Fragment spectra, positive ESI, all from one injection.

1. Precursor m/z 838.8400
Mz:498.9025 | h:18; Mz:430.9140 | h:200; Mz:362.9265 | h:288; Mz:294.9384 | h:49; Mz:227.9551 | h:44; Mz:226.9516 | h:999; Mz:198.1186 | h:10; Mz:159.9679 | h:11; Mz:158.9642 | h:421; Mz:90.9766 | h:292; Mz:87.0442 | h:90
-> Unknown. tR 728 s.

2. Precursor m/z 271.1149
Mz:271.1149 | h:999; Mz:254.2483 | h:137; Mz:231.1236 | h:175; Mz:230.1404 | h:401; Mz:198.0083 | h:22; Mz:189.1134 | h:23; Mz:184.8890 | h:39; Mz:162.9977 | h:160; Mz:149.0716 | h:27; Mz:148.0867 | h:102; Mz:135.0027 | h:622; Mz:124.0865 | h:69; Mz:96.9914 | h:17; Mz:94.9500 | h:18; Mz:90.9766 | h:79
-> No annotation. tR 729 s.

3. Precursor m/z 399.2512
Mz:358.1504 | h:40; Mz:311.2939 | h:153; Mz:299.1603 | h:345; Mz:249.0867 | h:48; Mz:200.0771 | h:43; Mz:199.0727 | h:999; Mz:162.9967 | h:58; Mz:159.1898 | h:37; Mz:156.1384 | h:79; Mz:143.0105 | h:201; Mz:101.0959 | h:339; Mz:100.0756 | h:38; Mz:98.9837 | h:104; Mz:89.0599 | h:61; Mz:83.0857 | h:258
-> Formula C18H39O7P, ion [M+H]+. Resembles Tri(butoxyethyl)phosphate (CCCCOCCOP(=O)(OCCOCCCC)OCCOCCCC) but not peak for peak; possibly an isomer. Class: Organic acids and derivatives / Organic phosphoric acids and derivatives. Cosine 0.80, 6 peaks. tR 732 s.
Assigned peaks: m/z 83.0857 C6H11+; m/z 98.9837 H4O4P+; m/z 101.0959 C6H13O+; m/z 143.0105 C2H8O5P+; m/z 199.0727 C6H16O5P+; m/z 299.1603 C12H28O6P+

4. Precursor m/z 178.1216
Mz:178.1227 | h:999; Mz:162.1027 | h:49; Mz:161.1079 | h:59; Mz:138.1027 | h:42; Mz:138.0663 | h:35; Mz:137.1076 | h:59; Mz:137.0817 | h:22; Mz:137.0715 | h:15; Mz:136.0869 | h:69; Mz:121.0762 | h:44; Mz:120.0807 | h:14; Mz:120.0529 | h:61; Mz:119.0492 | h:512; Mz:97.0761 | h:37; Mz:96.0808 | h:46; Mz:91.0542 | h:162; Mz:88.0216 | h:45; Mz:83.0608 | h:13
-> Ion formula C11H16NO+; adduct and structure open. tR 745 s.
Assigned peaks: m/z 91.0542 C7H7+ (loss of C4H9NO); m/z 96.0808 C6H10N+ (loss of C5H6O); m/z 119.0492 C8H7O+ (loss of C3H9N); m/z 178.1227 C11H16NO+ precursor

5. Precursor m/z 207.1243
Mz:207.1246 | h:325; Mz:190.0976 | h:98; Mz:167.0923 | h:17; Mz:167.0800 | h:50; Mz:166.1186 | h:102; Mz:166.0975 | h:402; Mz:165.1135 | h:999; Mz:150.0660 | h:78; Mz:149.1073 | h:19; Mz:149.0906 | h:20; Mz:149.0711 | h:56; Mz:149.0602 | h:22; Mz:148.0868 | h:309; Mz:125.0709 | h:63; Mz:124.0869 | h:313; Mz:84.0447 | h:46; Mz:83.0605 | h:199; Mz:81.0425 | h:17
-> Ion formula C10H15N4O+; adduct and structure open. tR 726 s.
Assigned peaks: m/z 83.0605 C4H7N2+; m/z 84.0447 C4H6NO+; m/z 124.0869 C6H10N3+ (loss of C4H5NO); m/z 125.0709 C6H9N2O+ (loss of C4H6N2); m/z 148.0868 C8H10N3+ (loss of C2H5NO); m/z 149.0711 C8H9N2O+ (loss of C2H6N2); m/z 150.0660 C7H8N3O+ (loss of C3H7N); m/z 165.1135 C8H13N4+ (loss of C2H2O); m/z 166.0975 C8H12N3O+ (loss of C2H3N); m/z 190.0976 C10H12N3O+ (loss of NH3); m/z 207.1246 C10H15N4O+ precursor

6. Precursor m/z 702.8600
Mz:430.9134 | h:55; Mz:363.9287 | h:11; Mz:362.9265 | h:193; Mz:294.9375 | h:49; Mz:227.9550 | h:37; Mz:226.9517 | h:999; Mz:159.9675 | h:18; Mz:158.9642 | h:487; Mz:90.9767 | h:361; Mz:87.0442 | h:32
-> Unassigned. tR 745 s.

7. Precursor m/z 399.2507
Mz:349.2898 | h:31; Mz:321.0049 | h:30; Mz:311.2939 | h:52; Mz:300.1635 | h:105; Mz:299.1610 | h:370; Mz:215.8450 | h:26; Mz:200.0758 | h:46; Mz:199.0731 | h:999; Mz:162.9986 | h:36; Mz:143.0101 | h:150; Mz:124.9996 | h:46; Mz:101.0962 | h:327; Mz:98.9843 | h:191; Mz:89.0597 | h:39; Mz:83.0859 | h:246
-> Formula C18H39O7P, ion [M+H]+. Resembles Tri(butoxyethyl)phosphate (C(CCC)OCCOP(=O)(OCCOCCCC)OCCOCCCC) but not peak for peak; possibly an isomer. Belongs to Organic phosphoric acids and derivatives. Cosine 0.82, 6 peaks. tR 714 s.
Assigned peaks: m/z 83.0859 C6H11+; m/z 98.9843 H4O4P+; m/z 101.0962 C6H13O+; m/z 124.9996 C2H6O4P+; m/z 143.0101 C2H8O5P+; m/z 199.0731 C6H16O5P+; m/z 299.1610 C12H28O6P+

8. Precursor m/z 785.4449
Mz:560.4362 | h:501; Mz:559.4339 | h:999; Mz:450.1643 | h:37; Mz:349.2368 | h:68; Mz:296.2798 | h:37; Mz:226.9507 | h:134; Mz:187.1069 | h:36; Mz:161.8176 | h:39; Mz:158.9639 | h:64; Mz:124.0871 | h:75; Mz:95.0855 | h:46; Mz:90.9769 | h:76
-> No annotation. tR 703 s.

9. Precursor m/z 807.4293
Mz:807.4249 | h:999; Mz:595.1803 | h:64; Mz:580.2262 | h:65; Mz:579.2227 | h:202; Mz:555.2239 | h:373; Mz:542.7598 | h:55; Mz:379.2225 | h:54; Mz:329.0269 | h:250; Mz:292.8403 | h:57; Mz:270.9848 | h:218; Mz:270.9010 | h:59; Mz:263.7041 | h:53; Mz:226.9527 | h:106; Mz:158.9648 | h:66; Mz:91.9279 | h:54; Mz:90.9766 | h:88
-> No annotation. tR 703 s.

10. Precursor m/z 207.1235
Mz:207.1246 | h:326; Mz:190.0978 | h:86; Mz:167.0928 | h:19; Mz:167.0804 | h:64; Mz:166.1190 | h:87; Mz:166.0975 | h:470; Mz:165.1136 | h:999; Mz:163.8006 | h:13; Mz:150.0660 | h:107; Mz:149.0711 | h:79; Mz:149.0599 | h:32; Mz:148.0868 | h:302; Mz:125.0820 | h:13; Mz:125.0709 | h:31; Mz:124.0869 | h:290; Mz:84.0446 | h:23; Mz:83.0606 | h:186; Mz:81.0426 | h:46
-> Ion formula C10H15N4O+; adduct and structure open. tR 776 s.
Assigned peaks: m/z 83.0606 C4H7N2+; m/z 124.0869 C6H10N3+ (loss of C4H5NO); m/z 148.0868 C8H10N3+ (loss of C2H5NO); m/z 149.0711 C8H9N2O+ (loss of C2H6N2); m/z 150.0660 C7H8N3O+ (loss of C3H7N); m/z 165.1136 C8H13N4+ (loss of C2H2O); m/z 166.0975 C8H12N3O+ (loss of C2H3N); m/z 190.0978 C10H12N3O+ (loss of NH3); m/z 207.1246 C10H15N4O+ precursor

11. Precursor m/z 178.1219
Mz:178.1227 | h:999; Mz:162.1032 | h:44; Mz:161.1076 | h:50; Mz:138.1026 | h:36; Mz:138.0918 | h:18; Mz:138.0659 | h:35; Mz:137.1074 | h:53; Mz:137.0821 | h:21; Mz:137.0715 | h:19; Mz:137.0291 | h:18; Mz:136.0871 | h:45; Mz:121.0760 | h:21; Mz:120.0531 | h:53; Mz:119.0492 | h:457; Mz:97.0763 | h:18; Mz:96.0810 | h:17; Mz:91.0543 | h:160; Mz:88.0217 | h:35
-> Ion formula C11H16NO+; adduct and structure open. tR 726 s.
Assigned peaks: m/z 91.0543 C7H7+ (loss of C4H9NO); m/z 119.0492 C8H7O+ (loss of C3H9N); m/z 178.1227 C11H16NO+ precursor

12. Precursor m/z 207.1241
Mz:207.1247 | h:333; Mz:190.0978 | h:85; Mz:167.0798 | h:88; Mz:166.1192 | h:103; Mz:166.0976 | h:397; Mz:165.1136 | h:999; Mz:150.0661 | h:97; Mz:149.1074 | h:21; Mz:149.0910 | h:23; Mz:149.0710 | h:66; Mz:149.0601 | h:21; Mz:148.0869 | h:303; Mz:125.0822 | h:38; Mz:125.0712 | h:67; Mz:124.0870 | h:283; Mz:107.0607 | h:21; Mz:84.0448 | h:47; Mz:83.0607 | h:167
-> Ion formula C10H15N4O+; adduct and structure open. tR 745 s.
Assigned peaks: m/z 83.0607 C4H7N2+; m/z 84.0448 C4H6NO+; m/z 124.0870 C6H10N3+ (loss of C4H5NO); m/z 125.0712 C6H9N2O+ (loss of C4H6N2); m/z 148.0869 C8H10N3+ (loss of C2H5NO); m/z 149.0710 C8H9N2O+ (loss of C2H6N2); m/z 150.0661 C7H8N3O+ (loss of C3H7N); m/z 165.1136 C8H13N4+ (loss of C2H2O); m/z 166.0976 C8H12N3O+ (loss of C2H3N); m/z 190.0978 C10H12N3O+ (loss of NH3); m/z 207.1247 C10H15N4O+ precursor

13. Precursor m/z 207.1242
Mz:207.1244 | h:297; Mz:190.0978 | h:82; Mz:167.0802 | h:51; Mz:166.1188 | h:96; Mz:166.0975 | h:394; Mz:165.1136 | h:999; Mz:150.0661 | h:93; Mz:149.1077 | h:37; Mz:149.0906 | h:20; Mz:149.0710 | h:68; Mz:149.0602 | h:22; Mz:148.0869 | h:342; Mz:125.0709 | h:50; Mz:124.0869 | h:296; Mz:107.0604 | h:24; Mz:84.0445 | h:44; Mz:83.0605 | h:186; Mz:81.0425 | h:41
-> Ion formula C10H15N4O+; adduct and structure open. tR 709 s.
Assigned peaks: m/z 83.0605 C4H7N2+; m/z 84.0445 C4H6NO+; m/z 124.0869 C6H10N3+ (loss of C4H5NO); m/z 125.0709 C6H9N2O+ (loss of C4H6N2); m/z 148.0869 C8H10N3+ (loss of C2H5NO); m/z 149.0710 C8H9N2O+ (loss of C2H6N2); m/z 150.0661 C7H8N3O+ (loss of C3H7N); m/z 165.1136 C8H13N4+ (loss of C2H2O); m/z 166.0975 C8H12N3O+ (loss of C2H3N); m/z 190.0978 C10H12N3O+ (loss of NH3); m/z 207.1244 C10H15N4O+ precursor

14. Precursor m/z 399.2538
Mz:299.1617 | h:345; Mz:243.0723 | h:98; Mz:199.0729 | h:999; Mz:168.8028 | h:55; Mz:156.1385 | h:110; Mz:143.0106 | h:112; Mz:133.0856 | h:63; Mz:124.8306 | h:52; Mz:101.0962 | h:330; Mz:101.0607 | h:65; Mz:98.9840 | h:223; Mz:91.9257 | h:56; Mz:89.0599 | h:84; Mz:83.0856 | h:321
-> Tri(butoxyethyl)phosphate, CCCCOCCOP(=O)(OCCOCCCC)OCCOCCCC; C18H39O7P, [M+H]+. No standard was run. Class: Organic phosphoric acids and derivatives. tR 751 s.
Chance of each structure for C18H39O7P [M+H]+: Tri(butoxyethyl)phosphate, CCCCOCCOP(=O)(OCCOCCCC)OCCOCCCC: 0.92; not listed: 0.08
Assigned peaks: m/z 83.0856 C6H11+; m/z 89.0599 C4H9O2+; m/z 98.9840 H4O4P+; m/z 101.0607 C5H9O2+; m/z 101.0962 C6H13O+ from *CCOCCCC; m/z 133.0856 C6H13O3+; m/z 143.0106 C2H8O5P+; m/z 199.0729 C6H16O5P+; m/z 299.1617 C12H28O6P+ from *OP(=O)(OCCOCCCC)OCCOCCCC

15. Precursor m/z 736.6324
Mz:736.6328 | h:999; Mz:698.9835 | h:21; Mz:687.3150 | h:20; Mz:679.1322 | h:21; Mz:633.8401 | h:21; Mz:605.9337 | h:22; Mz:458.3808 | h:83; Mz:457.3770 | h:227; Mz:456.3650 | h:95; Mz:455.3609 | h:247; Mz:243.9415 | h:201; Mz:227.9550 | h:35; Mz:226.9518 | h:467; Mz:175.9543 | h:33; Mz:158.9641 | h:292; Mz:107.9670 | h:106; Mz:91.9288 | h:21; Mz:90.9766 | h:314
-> No confident match or formula. tR 782 s.

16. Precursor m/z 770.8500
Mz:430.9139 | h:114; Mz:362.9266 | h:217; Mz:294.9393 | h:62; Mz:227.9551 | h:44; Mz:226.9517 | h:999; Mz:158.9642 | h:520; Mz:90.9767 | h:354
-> No annotation. tR 761 s.

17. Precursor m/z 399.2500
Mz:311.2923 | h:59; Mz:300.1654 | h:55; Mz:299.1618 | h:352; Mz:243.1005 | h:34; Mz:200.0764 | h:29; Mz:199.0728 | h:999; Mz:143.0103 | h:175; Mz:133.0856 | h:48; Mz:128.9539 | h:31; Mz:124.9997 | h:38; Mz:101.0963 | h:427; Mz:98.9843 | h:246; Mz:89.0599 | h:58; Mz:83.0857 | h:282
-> C18H39O7P, [M+H]+: Tri(butoxyethyl)phosphate or an isomer (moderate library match). CCCCOCCOP(=O)(OCCOCCCC)OCCOCCCC. Compound class: Organic acids and derivatives > Organic phosphoric acids and derivatives. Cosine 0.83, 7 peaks. tR 726 s.
Assigned peaks: m/z 83.0857 C6H11+; m/z 98.9843 H4O4P+; m/z 101.0963 C6H13O+; m/z 124.9997 C2H6O4P+; m/z 143.0103 C2H8O5P+; m/z 199.0728 C6H16O5P+; m/z 243.1005 C8H20O6P+; m/z 299.1618 C12H28O6P+

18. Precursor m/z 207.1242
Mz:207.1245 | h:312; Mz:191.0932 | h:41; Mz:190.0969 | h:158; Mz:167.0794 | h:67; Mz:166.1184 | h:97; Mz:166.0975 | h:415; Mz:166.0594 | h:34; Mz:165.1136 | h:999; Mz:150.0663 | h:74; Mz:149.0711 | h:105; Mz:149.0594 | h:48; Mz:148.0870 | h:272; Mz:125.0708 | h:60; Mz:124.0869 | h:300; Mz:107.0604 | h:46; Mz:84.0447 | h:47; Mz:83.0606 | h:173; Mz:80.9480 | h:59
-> Ion formula C10H15N4O+; adduct and structure open. tR 703 s.
Assigned peaks: m/z 83.0606 C4H7N2+; m/z 84.0447 C4H6NO+; m/z 107.0604 C6H7N2+; m/z 124.0869 C6H10N3+ (loss of C4H5NO); m/z 125.0708 C6H9N2O+ (loss of C4H6N2); m/z 148.0870 C8H10N3+ (loss of C2H5NO); m/z 149.0711 C8H9N2O+ (loss of C2H6N2); m/z 150.0663 C7H8N3O+ (loss of C3H7N); m/z 165.1136 C8H13N4+ (loss of C2H2O); m/z 166.0975 C8H12N3O+ (loss of C2H3N); m/z 190.0969 C10H12N3O+ (loss of NH3); m/z 191.0932 C9H11N4O+ (loss of CH4); m/z 207.1245 C10H15N4O+ precursor

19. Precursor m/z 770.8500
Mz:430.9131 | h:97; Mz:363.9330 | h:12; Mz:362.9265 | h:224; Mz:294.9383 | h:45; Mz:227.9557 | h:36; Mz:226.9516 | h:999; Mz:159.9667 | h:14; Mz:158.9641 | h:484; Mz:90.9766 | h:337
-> No annotation. tR 768 s.

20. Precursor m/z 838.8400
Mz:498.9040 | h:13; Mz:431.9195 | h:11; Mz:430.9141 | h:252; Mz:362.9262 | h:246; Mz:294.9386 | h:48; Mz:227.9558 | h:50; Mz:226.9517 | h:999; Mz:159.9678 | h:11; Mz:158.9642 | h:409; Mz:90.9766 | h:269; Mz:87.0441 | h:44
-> Not annotated. tR 747 s.

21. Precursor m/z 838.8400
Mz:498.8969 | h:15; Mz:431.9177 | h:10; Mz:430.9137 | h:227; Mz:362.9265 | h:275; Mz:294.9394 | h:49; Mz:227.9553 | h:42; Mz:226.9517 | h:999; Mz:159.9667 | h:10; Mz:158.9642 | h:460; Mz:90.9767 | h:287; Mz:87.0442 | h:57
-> Unknown. tR 740 s.

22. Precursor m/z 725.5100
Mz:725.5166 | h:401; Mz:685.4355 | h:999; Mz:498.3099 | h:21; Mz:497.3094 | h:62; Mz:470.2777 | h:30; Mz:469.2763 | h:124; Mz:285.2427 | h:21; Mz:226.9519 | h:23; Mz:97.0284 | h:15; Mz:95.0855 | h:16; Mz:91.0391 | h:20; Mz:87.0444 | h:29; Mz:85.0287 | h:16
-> No confident match or formula. tR 769 s.

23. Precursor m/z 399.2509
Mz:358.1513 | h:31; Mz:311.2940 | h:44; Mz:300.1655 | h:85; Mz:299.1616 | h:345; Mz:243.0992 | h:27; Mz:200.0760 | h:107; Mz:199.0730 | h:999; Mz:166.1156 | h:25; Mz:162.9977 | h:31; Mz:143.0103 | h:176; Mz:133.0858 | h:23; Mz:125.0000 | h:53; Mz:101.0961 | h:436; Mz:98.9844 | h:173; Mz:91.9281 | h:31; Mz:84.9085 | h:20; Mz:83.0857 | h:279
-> Tentative: Tri(butoxyethyl)phosphate (C18H39O7P, [M+H]+), CCCCOCCOP(=O)(OCCOCCCC)OCCOCCCC, or a close isomer. Belongs to Organic acids and derivatives / Organic phosphoric acids and derivatives. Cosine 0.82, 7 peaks. tR 719 s.
Assigned peaks: m/z 83.0857 C6H11+; m/z 98.9844 H4O4P+; m/z 101.0961 C6H13O+; m/z 125.0000 C2H6O4P+; m/z 143.0103 C2H8O5P+; m/z 199.0730 C6H16O5P+; m/z 243.0992 C8H20O6P+; m/z 299.1616 C12H28O6P+

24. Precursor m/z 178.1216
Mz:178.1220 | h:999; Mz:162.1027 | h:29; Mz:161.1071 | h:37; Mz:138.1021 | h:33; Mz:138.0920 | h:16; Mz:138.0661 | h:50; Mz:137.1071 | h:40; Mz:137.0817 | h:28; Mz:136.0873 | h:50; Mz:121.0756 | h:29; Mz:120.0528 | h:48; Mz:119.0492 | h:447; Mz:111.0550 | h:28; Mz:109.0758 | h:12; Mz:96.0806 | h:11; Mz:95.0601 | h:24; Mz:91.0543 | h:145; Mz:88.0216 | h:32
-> Ion formula C11H16NO+; adduct and structure open. tR 709 s.
Assigned peaks: m/z 91.0543 C7H7+ (loss of C4H9NO); m/z 119.0492 C8H7O+ (loss of C3H9N); m/z 136.0873 C9H12O+•; m/z 178.1220 C11H16NO+ precursor

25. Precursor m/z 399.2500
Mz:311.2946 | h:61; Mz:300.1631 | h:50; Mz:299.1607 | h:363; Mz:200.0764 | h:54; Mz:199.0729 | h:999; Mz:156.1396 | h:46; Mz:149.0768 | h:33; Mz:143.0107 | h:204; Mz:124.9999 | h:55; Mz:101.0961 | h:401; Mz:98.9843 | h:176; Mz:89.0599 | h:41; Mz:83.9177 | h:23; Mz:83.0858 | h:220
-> Tentative: Tri(butoxyethyl)phosphate (C18H39O7P, [M+H]+), CCCCOCCOP(=O)(OCCOCCCC)OCCOCCCC, or a close isomer. Compound class: Organic phosphoric acids and derivatives. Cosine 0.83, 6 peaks. tR 708 s.
Assigned peaks: m/z 83.0858 C6H11+; m/z 98.9843 H4O4P+; m/z 101.0961 C6H13O+; m/z 124.9999 C2H6O4P+; m/z 143.0107 C2H8O5P+; m/z 199.0729 C6H16O5P+; m/z 299.1607 C12H28O6P+

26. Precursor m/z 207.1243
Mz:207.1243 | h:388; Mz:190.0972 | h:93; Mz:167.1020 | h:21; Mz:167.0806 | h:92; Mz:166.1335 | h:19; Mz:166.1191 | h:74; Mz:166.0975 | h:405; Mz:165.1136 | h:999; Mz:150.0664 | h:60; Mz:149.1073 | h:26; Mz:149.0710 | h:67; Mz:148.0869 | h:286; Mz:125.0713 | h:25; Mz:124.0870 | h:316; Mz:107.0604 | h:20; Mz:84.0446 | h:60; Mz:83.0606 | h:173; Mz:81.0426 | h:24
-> Ion formula C10H15N4O+; adduct and structure open. tR 734 s.
Assigned peaks: m/z 83.0606 C4H7N2+; m/z 84.0446 C4H6NO+; m/z 124.0870 C6H10N3+ (loss of C4H5NO); m/z 148.0869 C8H10N3+ (loss of C2H5NO); m/z 149.0710 C8H9N2O+ (loss of C2H6N2); m/z 150.0664 C7H8N3O+ (loss of C3H7N); m/z 165.1136 C8H13N4+ (loss of C2H2O); m/z 166.0975 C8H12N3O+ (loss of C2H3N); m/z 190.0972 C10H12N3O+ (loss of NH3); m/z 207.1243 C10H15N4O+ precursor

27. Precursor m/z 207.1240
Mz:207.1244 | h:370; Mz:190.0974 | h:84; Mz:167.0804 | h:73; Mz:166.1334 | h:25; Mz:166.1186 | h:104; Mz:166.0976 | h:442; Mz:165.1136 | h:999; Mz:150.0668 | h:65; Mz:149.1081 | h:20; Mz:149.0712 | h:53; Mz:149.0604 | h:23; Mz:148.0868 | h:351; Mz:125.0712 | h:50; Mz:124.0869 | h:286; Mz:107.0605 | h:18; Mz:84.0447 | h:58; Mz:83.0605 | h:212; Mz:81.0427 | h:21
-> Ion formula C10H15N4O+; adduct and structure open. tR 761 s.
Assigned peaks: m/z 83.0605 C4H7N2+; m/z 84.0447 C4H6NO+; m/z 124.0869 C6H10N3+ (loss of C4H5NO); m/z 125.0712 C6H9N2O+ (loss of C4H6N2); m/z 148.0868 C8H10N3+ (loss of C2H5NO); m/z 149.0712 C8H9N2O+ (loss of C2H6N2); m/z 150.0668 C7H8N3O+ (loss of C3H7N); m/z 165.1136 C8H13N4+ (loss of C2H2O); m/z 166.0976 C8H12N3O+ (loss of C2H3N); m/z 190.0974 C10H12N3O+ (loss of NH3); m/z 207.1244 C10H15N4O+ precursor

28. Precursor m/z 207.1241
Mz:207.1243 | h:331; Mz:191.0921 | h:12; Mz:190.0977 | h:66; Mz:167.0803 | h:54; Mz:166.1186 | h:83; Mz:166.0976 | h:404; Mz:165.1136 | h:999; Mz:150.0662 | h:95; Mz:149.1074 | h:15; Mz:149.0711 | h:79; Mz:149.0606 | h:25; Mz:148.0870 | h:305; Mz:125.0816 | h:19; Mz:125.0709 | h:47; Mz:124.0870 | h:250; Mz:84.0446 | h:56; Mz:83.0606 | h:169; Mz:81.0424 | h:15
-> Ion formula C10H15N4O+; adduct and structure open. tR 719 s.
Assigned peaks: m/z 83.0606 C4H7N2+; m/z 84.0446 C4H6NO+; m/z 124.0870 C6H10N3+ (loss of C4H5NO); m/z 125.0709 C6H9N2O+ (loss of C4H6N2); m/z 148.0870 C8H10N3+ (loss of C2H5NO); m/z 149.0711 C8H9N2O+ (loss of C2H6N2); m/z 150.0662 C7H8N3O+ (loss of C3H7N); m/z 165.1136 C8H13N4+ (loss of C2H2O); m/z 166.0976 C8H12N3O+ (loss of C2H3N); m/z 190.0977 C10H12N3O+ (loss of NH3); m/z 207.1243 C10H15N4O+ precursor

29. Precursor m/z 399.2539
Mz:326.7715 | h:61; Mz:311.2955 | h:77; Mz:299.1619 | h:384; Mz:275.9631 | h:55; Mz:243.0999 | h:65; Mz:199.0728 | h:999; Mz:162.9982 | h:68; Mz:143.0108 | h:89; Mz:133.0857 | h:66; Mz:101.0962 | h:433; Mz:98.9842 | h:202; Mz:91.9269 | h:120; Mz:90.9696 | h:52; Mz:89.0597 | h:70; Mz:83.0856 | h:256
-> Tri(butoxyethyl)phosphate, CCCCOCCOP(=O)(OCCOCCCC)OCCOCCCC; C18H39O7P, [M+H]+. No standard was run. Class: Organic phosphoric acids and derivatives. tR 738 s.
Chance of each structure for C18H39O7P [M+H]+: Tri(butoxyethyl)phosphate, CCCCOCCOP(=O)(OCCOCCCC)OCCOCCCC: 0.93; not listed: 0.07
Assigned peaks: m/z 83.0856 C6H11+; m/z 89.0597 C4H9O2+; m/z 98.9842 H4O4P+; m/z 101.0962 C6H13O+ from *CCOCCCC; m/z 133.0857 C6H13O3+; m/z 143.0108 C2H8O5P+; m/z 199.0728 C6H16O5P+; m/z 243.0999 C8H20O6P+; m/z 299.1619 C12H28O6P+ from *OP(=O)(OCCOCCCC)OCCOCCCC

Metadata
Instrument: Q Exactive
Run type: blank
Method: positive mode
Data set: Marine DOM Hawaii K-Bay Survey
